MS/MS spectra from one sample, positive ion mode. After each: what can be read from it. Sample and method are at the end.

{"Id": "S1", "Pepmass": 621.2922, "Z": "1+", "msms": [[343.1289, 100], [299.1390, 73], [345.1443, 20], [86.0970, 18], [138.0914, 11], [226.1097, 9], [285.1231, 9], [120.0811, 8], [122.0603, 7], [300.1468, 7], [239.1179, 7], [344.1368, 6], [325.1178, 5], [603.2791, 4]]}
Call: Ion C33H41N4O8+, likely [M+H]+ of C33H40N4O8; structure open. Likely class: Tetrapyrroles and derivatives. Estimated probability 0.97. RT 345 s.
Annotated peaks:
m/z 86.0970 C5H12N+
m/z 120.0811 C8H10N+
m/z 122.0603 C7H8NO+
m/z 138.0914 C8H12NO+
m/z 239.1179 C15H15N2O+
m/z 285.1231 C16H17N2O3+
m/z 299.1390 C17H19N2O3+
m/z 325.1178 C18H17N2O4+
m/z 343.1289 C18H19N2O5+
m/z 345.1443 C18H21N2O5+
Candidates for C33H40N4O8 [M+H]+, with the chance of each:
C=CC1=C(C)C(=O)NC1(O)Cc1[nH]c(Cc2[nH]c3c(c2C)C(=O)CC3=C2NC(C(=O)O)C(C)C2CCC(=O)O)c(CC)c1CO (0.16)
C=CC1=C(C)C(=O)NC1(O)Cc1[nH]c(Cc2[nH]c3c(c2C)C(=O)CC3=C2NC(CC(=O)O)C(C)C2CC(=O)O)c(CC)c1CO (0.04)
something else (0.80)

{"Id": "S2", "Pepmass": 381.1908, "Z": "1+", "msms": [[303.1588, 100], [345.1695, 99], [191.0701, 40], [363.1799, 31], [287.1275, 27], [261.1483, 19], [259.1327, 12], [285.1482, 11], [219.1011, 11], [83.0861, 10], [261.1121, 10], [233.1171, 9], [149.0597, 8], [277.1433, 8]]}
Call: Ion C20H29O7+, likely [M+H]+ of C20H28O7; structure open. Estimated probability 0.98. RT 345 s.
Annotated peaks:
m/z 83.0861 C6H11+
m/z 149.0597 C9H9O2+
m/z 191.0701 C11H11O3+
m/z 219.1011 C13H15O3+
m/z 233.1171 C14H17O3+
m/z 259.1327 C16H19O3+
m/z 261.1121 C15H17O4+
m/z 261.1483 C16H21O3+
m/z 277.1433 C16H21O4+
m/z 285.1482 C18H21O3+ loss of C2H8O4
m/z 287.1275 C17H19O4+ loss of C3H10O3
m/z 303.1588 C18H23O4+ loss of C2H6O3
m/z 345.1695 C20H25O5+ loss of 2 H2O
m/z 363.1799 C20H27O6+ loss of H2O

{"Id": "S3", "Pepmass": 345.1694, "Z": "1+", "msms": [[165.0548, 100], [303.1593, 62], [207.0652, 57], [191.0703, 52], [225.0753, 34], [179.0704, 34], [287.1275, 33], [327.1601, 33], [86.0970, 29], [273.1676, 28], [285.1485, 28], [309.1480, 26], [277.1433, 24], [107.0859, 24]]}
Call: The ion is best explained as C20H25O5+. Co-elutes with S2, which gives this ion as a fragment: possibly formed in the source. RT 347 s.
Annotated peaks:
m/z 107.0859 C8H11+
m/z 165.0548 C9H9O3+
m/z 179.0704 C10H11O3+
m/z 191.0703 C11H11O3+
m/z 207.0652 C11H11O4+
m/z 225.0753 C11H13O5+
m/z 277.1433 C16H21O4+ loss of C4H4O
m/z 285.1485 C18H21O3+ loss of C2H4O2
m/z 287.1275 C17H19O4+ loss of C3H6O
m/z 303.1593 C18H23O4+ loss of C2H2O
m/z 309.1480 C20H21O3+ loss of 2 H2O
m/z 327.1601 C20H23O4+ loss of H2O

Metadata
Organism listed for the study: Lingulodinium
Acquired on: Q Exactive
Study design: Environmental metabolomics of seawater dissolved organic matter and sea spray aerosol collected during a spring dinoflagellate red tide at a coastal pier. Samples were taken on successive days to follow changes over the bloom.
Method: positive mode
Material: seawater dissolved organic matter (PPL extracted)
Setting: coastal pier, red tide bloom
Data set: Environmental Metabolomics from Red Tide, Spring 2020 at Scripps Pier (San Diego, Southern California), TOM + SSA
